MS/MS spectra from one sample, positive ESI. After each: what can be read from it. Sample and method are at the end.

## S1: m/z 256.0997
91.0541 / 999 [C7H7+]; 105.0698 / 535 [C8H9+]; 117.0696 / 494 [C9H9+]; 233.0334 / 331; 122.0269 / 254 [C3H8NO2S+]; 56.9652 / 175; 140.0681 / 162; 89.0595 / 148; 233.0103 / 102; 135.0805 / 102 [C9H11O+]; 215.0227 / 98; 232.9286 / 52; 90.0631 / 44; 250.9384 / 44; 176.9380 / 36; 133.0857 / 31
Assignment: Ion C12H18NO3S+, likely [M+H]+ of C12H17NO3S; structure open. RT = 100 s.
Candidates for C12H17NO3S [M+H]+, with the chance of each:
- NC(CSC(CCO)c1ccccc1)C(=O)O (in silico): 0.16
- not listed: 0.84

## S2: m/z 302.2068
143.1178 / 999 [C7H15N2O+]; 72.0810 / 608 [C4H10N+]; 171.1127 / 333; 70.0654 / 234 [C4H8N+]; 86.0964 / 223 [C5H12N+]; 129.1021 / 76 [C6H13N2O+]; 132.1018 / 66 [C6H14NO2+]; 84.0808 / 41 [C5H10N+]; 144.1207 / 31
Assignment: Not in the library, but it fragments like H-Leu-Ile-OH (CCC(C)C(NC(=O)C(N)CC(C)C)C(=O)O) offset by +57.0215 = +C2H3NO. Ion C14H28N3O4+, neutral C14H27N3O4. The link is tentative. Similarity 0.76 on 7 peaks. RT = 119 s

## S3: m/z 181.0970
181.0970 / 999 [precursor]; 135.0916 / 175 [C8H11N2+ loss of CH2O2]; 163.0865 / 148 [C9H11N2O+ loss of H2O]; 136.0999 / 35 [C8H12N2+•]; 111.9682 / 32; 137.1074 / 20 [C8H13N2+ loss of CO2]; 163.0393 / 17; 122.0839 / 17; 129.9784 / 17; 124.0502 / 10; 157.9925 / 10; 139.9632 / 8; 140.0682 / 7
Assignment: Ion formula C9H13N2O2+; adduct and structure open. RT = 121 s

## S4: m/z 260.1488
196.1330 / 999 [C11H18NO2+ loss of CH2O2 + H2O]; 214.1434 / 659 [C11H20NO3+ loss of CH2O2]; 74.0238 / 582 [C2H4NO2+]; 187.1332 / 365 [C10H19O3+ loss of C2H3NO2]; 123.1167 / 293 [C9H15+]; 260.1486 / 272 [precursor]; 86.0964 / 213 [C5H12N+]; 84.0810 / 201 [C5H10N+]; 189.1120 / 200 [C9H17O4+ loss of C3H5NO]; 125.0959 / 97 [C8H13O+]; 133.1007 / 86 [C10H13+]; 242.1377 / 75 [C12H20NO4+ loss of H2O]; 120.0805 / 75 [C8H10N+]; 97.1009 / 73 [C7H13+]; 130.0498 / 69 [C5H8NO3+]; 81.0700 / 67 [C6H9+]; 93.0694 / 67 [C7H9+]; 70.0292 / 63 [C3H4NO+]; 110.0712 / 62; 225.1122 / 61 [C12H17O4+ loss of H2O + NH3]; 70.0654 / 60 [C4H8N+]; 224.1289 / 55 [C12H18NO3+ loss of 2 H2O]; 170.1175 / 54 [C9H16NO2+ loss of C3H6O3]; 119.9489 / 47
Assignment: Ion C12H22NO5+, likely [M+H]+ of C12H21NO5; structure open. RT = 127 s

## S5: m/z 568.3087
70.0653 / 999 [C4H8N+]; 383.2287 / 322 [C18H31N4O5+]; 266.1132 / 273 [C12H16N3O4+]; 283.1397 / 121; 211.1450 / 103 [C11H19N2O2+]; 286.1751 / 93 [C13H24N3O4+]; 86.0966 / 88 [C5H12N+]; 127.0865 / 76 [C6H11N2O+]; 72.0811 / 72 [C4H10N+]; 183.1495 / 70 [C10H19N2O+]; 363.1708 / 63 [C22H23N2O3+]; 379.3592 / 61; 244.1292 / 61; 460.5130 / 61; 109.0026 / 53 [C4HN2O2+]; 59.0617 / 49
Assignment: Ion C25H42N7O8+, likely [M+H]+ of C25H41N7O8; structure open. Class: Polypeptides. RT = 132 s

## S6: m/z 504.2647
187.1077 / 999 [C8H15N2O3+]; 173.1283 / 837 [C8H17N2O2+]; 70.0653 / 819 [C4H8N+]; 86.0965 / 765 [C5H12N+]; 72.0809 / 627 [C4H10N+]; 284.1228 / 586 [C12H18N3O5+]; 201.1230 / 410 [C9H17N2O3+]; 215.1023 / 348 [C9H15N2O4+]; 138.0546 / 150 [C7H8NO2+]; 129.1016 / 145 [C6H13N2O+]; 397.2076 / 137 [C18H29N4O6+]; 302.1337 / 136 [C12H20N3O6+]; 84.0810 / 130 [C5H10N+]; 290.1696 / 113 [C12H24N3O5+]; 203.1396 / 111 [C9H19N2O3+]; 310.1740 / 108; 120.0809 / 105 [C8H10N+]; 126.0549 / 95 [C6H8NO2+]; 266.1139 / 68 [C12H16N3O4+]; 108.9886 / 54
Assignment: Ion C21H38N5O9+, likely [M+H]+ of C21H37N5O9; structure open. Class: Carboxylic acids and derivatives. RT = 137 s

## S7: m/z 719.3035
70.0654 / 999 [C4H8N+]; 279.1334 / 486 [C14H19N2O4+]; 136.0756 / 457 [C8H10NO+]; 86.0965 / 294 [C5H12N+]; 127.0865 / 283 [C6H11N2O+]; 155.0814 / 239 [C7H11N2O2+]; 336.1553 / 215 [C16H22N3O5+]; 244.1292 / 195 [C10H18N3O4+]; 185.0925 / 133 [C8H13N2O3+]; 167.0817 / 75 [C8H11N2O2+]; 221.0930 / 62 [C11H13N2O3+]; 318.1458 / 58; 157.0973 / 55 [C7H13N2O2+]; 84.0809 / 52 [C5H10N+]; 543.7728 / 47; 278.1135 / 46 [C13H16N3O4+]; 168.0858 / 42 [C5H14NO5+]; 71.0688 / 42; 205.0462 / 41; 186.0953 / 39; 164.0555 / 38; 217.0839 / 38; 84.0444 / 38; 298.1745 / 37; 150.8982 / 34; 397.4439 / 33; 281.1679 / 33; 63.0899 / 31
Assignment: Ion C36H43N6O10+, likely [M+H]+ of C36H42N6O10; structure open. Class: Polypeptides. RT = 169 s.
Candidates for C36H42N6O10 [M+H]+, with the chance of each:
- NC(Cc1ccc(O)cc1)C(=O)NCC(=O)NC(Cc1ccc(O)cc1)C(=O)NCC(=O)N1CCCC1C(=O)NC(Cc1ccc(O)cc1)C(=O)O (in silico): 0.21
- not listed: 0.79

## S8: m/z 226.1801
226.1799 / 999 [precursor]; 81.0699 / 872 [C6H9+]; 208.1694 / 762 [C13H22NO+ loss of H2O]; 162.0072 / 757; 109.1011 / 678 [C8H13+]; 137.1323 / 662 [C10H17+ loss of C3H7NO2]; 84.9597 / 476; 151.1118 / 292 [C10H15O+ loss of C3H9NO]; 127.1116 / 256 [C8H15O+ loss of C5H9NO]; 123.0804 / 212 [C8H11O+]; 182.1174 / 211 [C10H16NO2+ loss of C3H8]; 71.0493 / 192 [C4H7O+]; 209.1537 / 192 [C13H21O2+ loss of NH3]; 143.9969 / 172; 191.1434 / 168 [C13H19O+ loss of H2O + NH3]; 95.0853 / 156 [C7H11+]; 133.1010 / 99 [C10H13+ loss of C3H11NO2]; 99.0804 / 99 [C6H11O+]; 107.0850 / 86 [C8H11+]; 125.0959 / 85 [C8H13O+]; 93.0698 / 69 [C7H9+]; 102.9703 / 67; 127.0749 / 66 [C7H11O2+ loss of C6H13N]; 167.0702 / 65; 99.0438 / 61 [C5H7O2+]; 177.0539 / 57; 86.0966 / 52; 149.1331 / 49 [C11H17+ loss of C2H7NO2]
Assignment: Ion formula C13H24NO2+; adduct and structure open. RT = 178 s

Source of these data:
Sample origin: Homo sapiens
Acquired on: Q Exactive
Study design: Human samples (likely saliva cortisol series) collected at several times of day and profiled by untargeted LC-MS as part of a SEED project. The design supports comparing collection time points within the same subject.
Preparation in this study: C18 reversed-phase UHPLC, positive mode, Thermo Q-Exactive; 5 µL injection.
This injection: method: C18 reversed-phase, positive mode, Q Exactive; time: waking
Data set: SEED - - part 1 Jan 2018
MassIVE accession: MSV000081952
